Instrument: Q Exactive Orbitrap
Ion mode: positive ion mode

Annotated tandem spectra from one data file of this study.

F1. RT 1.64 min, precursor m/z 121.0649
mass=53.0393;height=0.05 [C4H5+ (C4H4O lost)],
mass=55.0186;height=0.03 [C3H3O+ (C5H6 lost)],
mass=65.0395;height=0.03 [C5H5+ (C3H4O lost)],
mass=91.0548;height=0.46 [C7H7+ (CH2O lost)],
mass=93.0703;height=0.52 [C7H9+ (CO lost)],
mass=95.0495;height=0.38 [C6H7O+ (C2H2 lost)],
mass=98.0625;height=0.03,
mass=103.0546;height=0.55 [C8H7+ (H2O lost)],
mass=105.0446;height=0.04,
mass=118.0652;height=0.09,
mass=121.0650;height=1.00 [C8H9O+ (precursor)]
Call: Composition C8H9O+; not identified further. Estimated probability 1.00.

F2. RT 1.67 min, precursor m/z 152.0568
mass=68.9857;height=0.01,
mass=110.0353;height=0.11 [C4H4N3O+ (CH2N2 lost)],
mass=124.0768;height=0.01,
mass=128.0457;height=0.06,
mass=135.0303;height=0.11 [C5H3N4O+ (NH3 lost)],
mass=152.0568;height=1.00 [C5H6N5O+ (precursor)]
Call: Composition C5H6N5O+; not identified further. Estimated probability 1.00.
